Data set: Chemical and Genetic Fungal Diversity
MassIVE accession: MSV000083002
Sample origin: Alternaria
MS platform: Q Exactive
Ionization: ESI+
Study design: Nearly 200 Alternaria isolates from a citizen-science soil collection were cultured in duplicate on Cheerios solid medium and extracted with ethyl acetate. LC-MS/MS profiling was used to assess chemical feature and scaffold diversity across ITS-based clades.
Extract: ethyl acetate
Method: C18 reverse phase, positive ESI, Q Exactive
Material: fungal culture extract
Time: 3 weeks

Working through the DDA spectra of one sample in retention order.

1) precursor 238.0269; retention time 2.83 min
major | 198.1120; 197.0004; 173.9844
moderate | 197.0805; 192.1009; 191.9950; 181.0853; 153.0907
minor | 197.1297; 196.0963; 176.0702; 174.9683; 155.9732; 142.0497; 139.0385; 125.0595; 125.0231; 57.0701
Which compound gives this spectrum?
Unassigned.

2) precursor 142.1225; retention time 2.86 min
major | 142.1224 [precursor]; 60.0445 [C2H6NO+ (C6H10 lost)]
moderate | 125.0230; 120.0233; 113.9635; 83.0854 [C6H11+ (C2H5NO lost)]; 55.0545 [C4H7+ (C4H9NO lost)]
minor | 131.9740; 125.0595; 115.0388; 100.0392; 97.1010; 97.0648; 97.0282; 90.9476; 84.0806; 81.0696; 72.9371
What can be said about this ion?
Ion C8H16NO+, likely [M+H]+ of C8H15NO; structure open.
Chance of each structure for C8H15NO [M+H]+: N-Cyclohexylacetamide, CC(=O)NC1CCCCC1: 0.47 | other: 0.53

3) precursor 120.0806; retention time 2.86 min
major | 120.0805 [precursor]
moderate | 103.0540 [C8H7+ (NH3 lost)]; 93.0697 [C7H9+ (HCN lost)]; 92.0492 [C6H6N+ (C2H4 lost)]
minor | 110.0597; 104.0572; 95.0489; 91.0540 [C7H7+ (CH3N lost)]; 79.0542 [C6H7+ (C2H3N lost)]; 65.0386 [C5H5+ (C3H5N lost)]
Best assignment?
Ion formula C8H10N+; adduct and structure open.

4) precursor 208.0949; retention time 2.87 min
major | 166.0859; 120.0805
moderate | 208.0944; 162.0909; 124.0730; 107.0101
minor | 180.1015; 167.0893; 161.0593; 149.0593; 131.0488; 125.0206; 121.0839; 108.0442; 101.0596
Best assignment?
Unassigned.

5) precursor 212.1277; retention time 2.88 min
major | 212.1276 [precursor]; 180.1015 [C10H14NO2+ (CH4O lost)]
moderate | 167.1062 [C10H15O2+ (CH3NO lost)]; 156.0651 [C7H10NO3+ (C4H8 lost)]; 152.1066 [C9H14NO+ (C2H4O2 lost)]; 140.0338 [C6H6NO3+ (C5H12 lost)]; 57.0700 [C4H9+]
minor | 195.0912; 194.1169 [C11H16NO2+ (H2O lost)]; 185.1168 [C10H17O3+ (HCN lost)]; 184.1328 [C10H18NO2+ (CO lost)]; 181.1049; 170.0808 [C8H12NO3+ (C3H6 lost)]; 153.0908; 139.0387 [C7H7O3+ (C4H11N lost)]; 129.0543 [C6H9O3+ (C5H9N lost)]; 128.0703 [C6H10NO2+ (C5H8O lost)]; 127.0387 [C6H7O3+ (C5H11N lost)]
What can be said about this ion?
Ion formula C11H18NO3+; adduct and structure open.

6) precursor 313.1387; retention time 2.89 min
major | 313.1387 [precursor]; 198.1122 [C10H16NO3+]; 88.0391 [C3H6NO2+]
moderate | 295.1285 [C14H19N2O5+ (H2O lost)]; 285.1440 [C13H21N2O5+ (CO lost)]; 268.1171 [C13H18NO5+ (CH3NO lost)]; 267.1339 [C13H19N2O4+ (CH2O2 lost)]; 221.1284 [C12H17N2O2+ (C2H4O4 lost)]; 209.1286 [C11H17N2O2+]; 200.0547 [C8H10NO5+]; 197.1281 [C10H17N2O2+]; 180.1016 [C10H14NO2+]; 156.1015 [C8H14NO2+]; 154.0494 [C7H8NO3+]; 152.1066 [C9H14NO+]; 86.0962 [C5H12N+]
minor | 296.1124 [C14H18NO6+ (NH3 lost)]; 138.1274 [C9H16N+]
Which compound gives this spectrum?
Ion formula C14H21N2O6+; adduct and structure open.

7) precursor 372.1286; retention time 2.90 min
major | 337.0907 [C16H17O8+ (H2O + NH3 lost)]; 319.0804 [C16H15O7+ (2 H2O + NH3 lost)]; 305.0645 [C15H13O7+ (CH9NO2 lost)]; 263.0544 [C13H11O6+]; 261.0753 [C14H13O5+]; 243.0647 [C14H11O4+]; 191.0698 [C11H11O3+]; 147.0649 [C6H11O4+]; 129.0544 [C6H9O3+]; 111.0438 [C6H7O2+]
moderate | 287.0543 [C15H11O6+ (CH11NO3 lost)]; 259.0595 [C14H11O5+]; 246.0513 [C13H10O5+•]; 219.0647 [C12H11O4+]; 133.0858 [C6H13O3+]; 101.0596 [C5H9O2+]; 89.0595 [C4H9O2+]; 86.0962
Identity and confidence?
Ion formula C16H22NO9+; adduct and structure open.

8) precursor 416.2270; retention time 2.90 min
major | 416.2266 [precursor]; 216.1226 [C10H18NO4+]; 202.1070 [C9H16NO4+]; 123.1166 [C9H15+]
moderate | 228.1225 [C11H18NO4+]; 227.1384; 223.1075; 217.1262; 195.1123; 159.0648 [C7H11O4+]; 145.0494 [C6H9O4+]; 115.0388 [C5H7O3+]; 102.0912 [C5H12NO+]; 89.0595 [C4H9O2+]; 86.0962 [C5H12N+]; 84.0806 [C5H10N+]; 81.0698 [C6H9+]; 58.0653 [C3H8N+]
What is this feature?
Ion C20H34NO8+, likely [M+H]+ of C20H33NO8; structure open.

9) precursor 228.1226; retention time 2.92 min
major | 210.1120 [C11H16NO3+ (H2O lost)]; 168.1014 [C9H14NO2+ (C2H4O2 lost)]
moderate | 228.1225 [precursor]; 211.1148; 210.1475; 192.1011 [C11H14NO2+ (2 H2O lost)]; 167.1061 [C10H15O2+ (CH3NO2 lost)]; 149.0957 [C10H13O+ (CH5NO3 lost)]; 143.1064 [C8H15O2+ (C3H3NO2 lost)]; 142.0859 [C7H12NO2+ (C4H6O2 lost)]; 142.0496 [C6H8NO3+ (C5H10O lost)]; 125.0231 [C6H5O3+]; 112.0754 [C6H10NO+]; 99.0438 [C5H7O2+]; 97.0646 [C6H9O+]; 86.0962 [C5H12N+]; 84.0806 [C5H10N+]; 69.0698 [C5H9+]
What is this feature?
Ion C11H18NO4+, likely [M+H]+ of C11H17NO4; structure open.

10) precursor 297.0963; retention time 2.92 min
major | 279.0856 [C14H15O6+ (H2O lost)]; 151.0386 [C8H7O3+]
moderate | 280.0894; 279.2310; 261.0752 [C14H13O5+ (2 H2O lost)]; 255.1346; 243.0651 [C14H11O4+ (3 H2O lost)]; 233.0800 [C13H13O4+ (CH2O2 + H2O lost)]; 219.0647 [C12H11O4+ (C2H6O3 lost)]; 191.0697 [C11H11O3+]; 95.0854 [C7H11+]; 57.0700 [C4H9+]
minor | 215.0701 [C13H11O3+ (CH6O4 lost)]; 210.1117; 125.0596 [C7H9O2+]; 99.0802 [C6H11O+]; 81.0697 [C6H9+]; 71.0855 [C5H11+]
Which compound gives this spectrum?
Ion C14H17O7+, likely [M+H]+ of C14H16O7; structure open.
Chance of each structure for C14H16O7 [M+H]+: Cc1cc(O)cc2c1C(=O)CC(O)(CC(O)CC(=O)O)O2 (in silico): 0.08 | CC(=O)Oc1cc(O)c(C)cc1C(=O)CC(O)CC(=O)O: 0.05 | other: 0.87

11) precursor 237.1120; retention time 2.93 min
major | 219.1006 [C13H15O3+ (H2O lost)]; 201.0905 [C13H13O2+ (2 H2O lost)]; 191.1062 [C12H15O2+ (CH2O2 lost)]; 173.0957 [C12H13O+ (CH2O2 + H2O lost)]; 145.1009 [C11H13+ (C2H4O4 lost)]
moderate | 237.1119 [precursor]; 219.0646; 209.1160 [C12H17O3+ (CO lost)]; 197.0005; 196.0964; 191.0701 [C11H11O3+ (C2H6O lost)]; 177.0903 [C11H13O2+ (C2H4O2 lost)]; 173.9845; 163.1114 [C11H15O+ (C2H2O3 lost)]; 159.0801 [C11H11O+ (C2H6O3 lost)]; 149.0958 [C10H13O+ (C3H4O3 lost)]; 131.0852 [C10H11+]; 99.0438 [C5H7O2+]
What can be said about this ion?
Ion formula C13H17O4+; adduct and structure open.

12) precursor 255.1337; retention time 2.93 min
major | 255.1334 [precursor]; 210.1119 [C11H16NO3+ (CH3NO lost)]
moderate | 238.1067 [C12H16NO4+ (NH3 lost)]; 227.1384 [C11H19N2O3+ (CO lost)]; 219.1010; 209.1277 [C11H17N2O2+ (CH2O2 lost)]; 198.1120 [C10H16NO3+ (C2H3NO lost)]; 198.0631 [C8H10N2O4+•]; 191.1062; 182.1171 [C10H16NO2+ (C2H3NO2 lost)]; 180.1014 [C10H14NO2+ (C2H5NO2 lost)]; 173.0957; 142.0496 [C6H8NO3+]
minor | 237.1099; 211.1435 [C11H19N2O2+ (CO2 lost)]; 164.1065 [C10H14NO+ (C2H5NO3 lost)]; 150.1273 [C10H16N+]; 100.0390 [C4H6NO2+]
What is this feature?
Ion C12H19N2O4+, likely [M+H]+ of C12H18N2O4; structure open.

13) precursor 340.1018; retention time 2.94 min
major | 305.0648 [C15H13O7+ (H2O + NH3 lost)]; 263.0545 [C13H11O6+ (C2H7NO2 lost)]; 219.0647 [C12H11O4+]
moderate | 323.0755 [C15H15O8+ (NH3 lost)]; 306.0682; 264.0579; 259.0597 [C14H11O5+ (CH7NO3 lost)]; 221.0439 [C11H9O5+]; 193.0491 [C10H9O4+]; 116.0704
minor | 277.0703; 261.0754 [C14H13O5+ (CH5NO3 lost)]; 245.0440; 243.0646; 233.0804; 231.0648; 197.1281; 191.0698
Which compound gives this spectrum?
Ion formula C15H18NO8+; adduct and structure open.

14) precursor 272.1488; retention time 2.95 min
major | 244.1174 [C11H18NO5+ (C2H4 lost)]; 226.1068 [C11H16NO4+ (C2H6O lost)]; 191.1063 [C12H15O2+ (CH7NO3 lost)]
moderate | 255.1221 [C13H19O5+ (NH3 lost)]; 245.1207; 237.1115 [C13H17O4+ (H2O + NH3 lost)]; 227.1102; 219.1011 [C13H15O3+ (2 H2O + NH3 lost)]; 209.1168 [C12H17O3+ (CH5NO2 lost)]; 201.0906 [C13H13O2+ (H9NO3 lost)]; 184.0965 [C9H14NO3+ (C4H8O2 lost)]; 173.0957 [C12H13O+ (CH9NO4 lost)]; 138.0910; 128.0703; 99.0438 [C5H7O2+]
minor | 177.0905 [C11H13O2+ (C2H9NO3 lost)]; 159.0800 [C11H11O+]; 145.1008 [C11H13+]
What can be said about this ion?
Ion formula C13H22NO5+; adduct and structure open.

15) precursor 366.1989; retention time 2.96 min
major | 366.1981 [precursor]; 211.1049 [C8H16N2NaO3+]; 165.0995 [C7H14N2NaO+]
moderate | 325.0307; 323.0492; 279.0597; 267.1674 [C12H24N2NaO3+ (C4H5NO2 lost)]; 196.0941 [C8H15NNaO3+]; 190.0627; 166.0835 [C7H13NNaO2+]
minor | 349.1187; 325.1404; 310.0935; 212.1080; 207.0646; 192.0594 [C3H11N3NaO5+]; 177.0994 [C8H14N2NaO+]; 120.0804 [C8H10N+]
Best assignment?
Ion C16H29N3NaO5+, likely [M+Na]+ of C16H29N3O5; structure open.
Chance of each structure for C16H29N3O5 [M+Na]+: CC(=O)NCCCCC(NC(=O)C(CC(C)C)NC(C)=O)C(=O)O (in silico): 0.11 | CCC(C)C(NC(C)=O)C(=O)NC(CCCCNC(C)=O)C(=O)O (in silico): 0.05 | other: 0.84

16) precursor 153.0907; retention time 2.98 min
major | 153.0906 [precursor]; 111.0438 [C6H7O2+ (C3H6 lost)]; 107.0853 [C8H11+ (CH2O2 lost)]
moderate | 135.0801 [C9H11O+ (H2O lost)]; 125.0596 [C7H9O2+ (C2H4 lost)]; 110.0598; 93.0697 [C7H9+ (C2H4O2 lost)]; 93.0333 [C6H5O+ (C3H8O lost)]; 83.0489 [C5H7O+ (C4H6O lost)]; 81.0697 [C6H9+ (C3H4O2 lost)]; 79.0541 [C6H7+ (C3H6O2 lost)]; 67.0542 [C5H7+ (C4H6O2 lost)]
minor | 135.0439; 125.0958 [C8H13O+ (CO lost)]; 112.0473; 111.0800 [C7H11O+ (C2H2O lost)]; 109.0646; 86.0962
What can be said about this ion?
Ion formula C9H13O2+; adduct and structure open.

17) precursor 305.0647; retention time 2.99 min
major | 263.0544 [C13H11O6+ (C2H2O lost)]; 221.0438 [C11H9O5+ (C4H4O2 lost)]; 219.0646 [C12H11O4+ (C3H2O3 lost)]
moderate | 305.0642 [precursor]; 287.1635; 264.0579; 245.0439 [C13H9O5+ (C2H4O2 lost)]; 235.0595 [C12H11O5+ (C3H2O2 lost)]; 222.0471; 220.0681; 193.0491 [C10H9O4+]; 191.0698 [C11H11O3+]; 113.0594
minor | 287.0545; 259.0589; 243.0649; 217.0489 [C12H9O4+ (C3H4O3 lost)]; 215.1277
What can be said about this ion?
Ion formula C15H13O7+; adduct and structure open.

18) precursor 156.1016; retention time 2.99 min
major | 156.1015 [precursor]; 128.1067 [C7H14NO+ (CO lost)]
moderate | 139.0751 [C8H11O2+ (NH3 lost)]; 139.0386; 129.1101; 111.0802 [C7H11O+ (CH3NO lost)]; 97.0646 [C6H9O+ (C2H5NO lost)]; 97.0282; 95.0853; 95.0489; 95.0126; 93.0697 [C7H9+ (CH5NO2 lost)]; 86.0962 [C5H12N+ (C3H2O2 lost)]; 83.0853 [C6H11+ (C2H3NO2 lost)]; 69.0698 [C5H9+ (C3H5NO2 lost)]; 67.0542 [C5H7+ (C3H7NO2 lost)]; 58.0653; 55.0544 [C4H7+]
Annotation?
Formula C8H13NO2, ion [M+H]+. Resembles Bemegride (O=C1CC(C)(CC)CC(=O)N1) but not peak for peak; possibly an isomer. (Piperidines)

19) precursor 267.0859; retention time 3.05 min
major | 235.0596 [C12H11O5+ (CH4O lost)]; 217.0491 [C12H9O4+ (CH6O2 lost)]; 193.0492 [C10H9O4+ (C3H6O2 lost)]
moderate | 249.0753 [C13H13O5+ (H2O lost)]; 244.0755; 225.1227; 218.0524; 207.1128; 204.1140; 202.1069; 200.1460; 189.0543 [C11H9O3+ (C2H6O3 lost)]; 181.0490 [C9H9O4+ (C4H6O2 lost)]; 165.1019; 123.1166; 116.1068; 85.0282 [C4H5O2+]; 81.0697 [C6H9+]
Best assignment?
Ion C13H15O6+, likely [M+H]+ of C13H14O6; structure open.

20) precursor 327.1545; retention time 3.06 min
major | 327.1539 [precursor]; 198.1122 [C10H16NO3+]; 102.0548 [C4H8NO2+]; 84.0442 [C4H6NO+]
moderate | 309.1434 [C15H21N2O5+ (H2O lost)]; 291.1330 [C15H19N2O4+ (2 H2O lost)]; 282.1310; 281.1490 [C14H21N2O4+ (CH2O2 lost)]; 264.1220 [C14H18NO4+ (CH5NO2 lost)]; 263.1388 [C14H19N2O3+ (CH2O2 + H2O lost)]; 235.1437 [C13H19N2O2+ (C2H4O4 lost)]; 197.1281 [C10H17N2O2+]; 196.0601 [C9H10NO4+]; 180.1014 [C10H14NO2+]; 152.1066 [C9H14NO+]; 138.1274 [C9H16N+]
minor | 156.1016 [C8H14NO2+]; 86.0962 [C5H12N+]
Best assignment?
Ion formula C15H23N2O6+; adduct and structure open.

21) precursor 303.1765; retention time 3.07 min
major | 195.0985; 165.0879 [C6H9N6+]; 113.0594 [C6H9O2+]
moderate | 276.0860; 248.1037; 171.1124 [C8H15N2O2+]; 143.1176 [C7H15N2O+]; 86.0962 [C5H12N+]
minor | 271.1510; 241.1399; 240.0652; 202.1067; 196.1019; 181.0493; 166.0924; 132.1016; 123.1165; 120.0572
What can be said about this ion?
Ion formula C11H23N6O4+; adduct and structure open.

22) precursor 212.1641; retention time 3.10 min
major | 212.1631 [precursor]; 195.1375 [C12H19O2+ (NH3 lost)]; 180.1015; 170.0807; 168.1015 [C9H14NO2+ (C3H8 lost)]; 140.0339; 97.0646 [C6H9O+]; 57.0701 [C4H9+]
moderate | 177.1269 [C12H17O+ (H2O + NH3 lost)]; 156.0652; 152.1066 [C9H14NO+ (C3H8O lost)]; 128.0340; 109.1010 [C8H13+]; 87.0439 [C4H7O2+]; 86.0962 [C5H12N+]; 85.0646 [C5H9O+]; 71.0491 [C4H7O+]; 67.0542 [C5H7+]
What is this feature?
Ion formula C12H22NO2+; adduct and structure open.

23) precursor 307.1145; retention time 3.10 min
major | 307.1144 [precursor]
moderate | 261.1090 [C13H18NaO4+ (CH2O2 lost)]; 247.0936 [C12H16NaO4+ (C2H4O2 lost)]
minor | 289.1528; 289.0709; 262.1113; 248.0965; 243.1697; 229.0496; 216.1228; 202.1071; 200.1460; 193.0470 [C8H10NaO4+]; 192.0646; 123.1166 [C9H15+]; 116.1067; 81.0697 [C6H9+]; 74.0599
Annotation?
Ion C14H20NaO6+, likely [M+Na]+ of C14H20O6; structure open.

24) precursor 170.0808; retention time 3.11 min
major | 170.0811 [precursor]; 153.0543 [C8H9O3+ (NH3 lost)]; 143.0700 [C7H11O3+ (HCN lost)]; 125.0595 [C7H9O2+ (CH3NO lost)]
moderate | 152.0702 [C8H10NO2+ (H2O lost)]; 128.0703 [C6H10NO2+ (C2H2O lost)]; 111.0439 [C6H7O2+ (C2H5NO lost)]; 89.0707; 83.0489 [C5H7O+ (C3H5NO2 lost)]
minor | 162.0547; 154.0576; 124.0756 [C7H10NO+ (CH2O2 lost)]; 107.0490 [C7H7O+ (CH5NO2 lost)]; 100.0755 [C5H10NO+ (C3H2O2 lost)]; 97.0646 [C6H9O+ (C2H3NO2 lost)]; 81.0697 [C6H9+ (C2H3NO3 lost)]; 72.0443 [C3H6NO+ (C5H6O2 lost)]; 56.9650
What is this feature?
Ion formula C8H12NO3+; adduct and structure open.

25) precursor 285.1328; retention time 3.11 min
major | 267.1210; 235.0960 [C13H15O4+ (CH6O2 lost)]; 217.0855 [C13H13O3+ (CH8O3 lost)]; 207.1012 [C12H15O3+ (C2H6O3 lost)]; 189.0907 [C12H13O2+ (C2H8O4 lost)]; 153.0543 [C8H9O3+]
moderate | 285.1319 [precursor]; 249.1117 [C14H17O4+ (2 H2O lost)]; 225.1114 [C12H17O4+ (C2H4O2 lost)]; 221.1167 [C13H17O3+ (CH2O2 + H2O lost)]; 199.0751 [C13H11O2+ (CH10O4 lost)]; 191.1063 [C12H15O2+ (C2H6O4 lost)]; 179.1063 [C11H15O2+]; 175.0749 [C11H11O2+]; 171.0799 [C12H11O+]; 161.0957 [C11H13O+]; 139.0387 [C7H7O3+]; 97.0646 [C6H9O+]
What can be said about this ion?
Ion C14H21O6+, likely [M+H]+ of C14H20O6; structure open.

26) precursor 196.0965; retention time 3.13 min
major | 196.0964 [precursor]; 140.0339 [C6H6NO3+ (C4H8 lost)]; 128.0339 [C5H6NO3+ (C5H8 lost)]; 112.0754 [C6H10NO+ (C4H4O2 lost)]; 69.0698 [C5H9+]
moderate | 179.0699 [C10H11O3+ (NH3 lost)]; 178.0858 [C10H12NO2+ (H2O lost)]; 168.1015 [C9H14NO2+ (CO lost)]; 154.0856 [C8H12NO2+ (C2H2O lost)]; 154.0495 [C7H8NO3+ (C3H6 lost)]; 153.0906 [C9H13O2+ (HNCO lost)]; 151.0750 [C9H11O2+ (CH3NO lost)]; 137.0594 [C8H9O2+ (C2H5NO lost)]; 98.0234 [C4H4NO2+ (C6H10O lost)]
minor | 158.0444; 111.0802 [C7H11O+ (C3H3NO2 lost)]; 109.0646 [C7H9O+ (C3H5NO2 lost)]; 86.0962
What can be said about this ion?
Ion formula C10H14NO3+; adduct and structure open.

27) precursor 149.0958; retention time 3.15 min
major | 149.0957 [precursor]; 131.0853 [C10H11+ (H2O lost)]; 121.1009 [C9H13+ (CO lost)]; 121.0645 [C8H9O+ (C2H4 lost)]; 93.0697 [C7H9+ (C3H4O lost)]
moderate | 131.0490; 122.0960; 122.0679; 107.0853 [C8H11+ (C2H2O lost)]; 107.0487 [C7H7O+ (C3H6 lost)]; 106.0649; 105.0698 [C8H9+ (C2H4O lost)]; 103.0541 [C8H7+ (C2H6O lost)]; 95.0490 [C6H7O+ (C4H6 lost)]; 91.0540 [C7H7+ (C3H6O lost)]; 81.0697 [C6H9+ (C4H4O lost)]; 79.0541 [C6H7+ (C4H6O lost)]; 67.0542 [C5H7+ (C5H6O lost)]
What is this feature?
Ion formula C10H13O+; adduct and structure open.

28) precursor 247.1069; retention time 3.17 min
major | 207.0988; 201.1020 [C12H13N2O+ (CH2O2 lost)]; 188.0702 [C11H10NO2+ (C2H5NO lost)]; 159.0913 [C10H11N2+ (C3H4O3 lost)]; 130.0649 [C9H8N+]
moderate | 247.1042 [precursor]; 229.0955; 228.0635; 219.0640; 205.0977; 202.1048; 202.0852; 189.0735; 187.0866 [C11H11N2O+ (C2H4O2 lost)]; 170.0597 [C11H8NO+ (C2H7NO2 lost)]; 146.0598 [C9H8NO+]; 120.0805; 72.0817
Which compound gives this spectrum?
[M+H]+ of C13H14N2O3. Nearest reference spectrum N-Acetyltryptophan, CC(=O)NC(Cc1c[nH]c2ccccc12)C(=O)O; the fit is partial, so an isomer is as likely.

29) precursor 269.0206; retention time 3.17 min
major | 269.0205 [precursor]; 227.0100 [C10H8ClO4+ (C2H2O lost)]; 151.0386 [C8H7O3+]
moderate | 224.1276; 223.0530; 201.0309; 195.0203 [C10H8ClO2+ (C2H2O3 lost)]; 172.0058; 123.0437 [C7H7O2+]
minor | 251.0100 [C12H8ClO4+ (H2O lost)]; 241.1539; 215.0334 [C12H7O4+ (H3ClO lost)]; 209.1284; 197.1281; 152.0421; 144.9684 [C5H2ClO3+]; 102.9579 [C3ClO2+]; 68.9970 [C3HO2+]
Identity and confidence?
Ion C12H10ClO5+, likely [M+H]+ of C12H9ClO5; structure open.
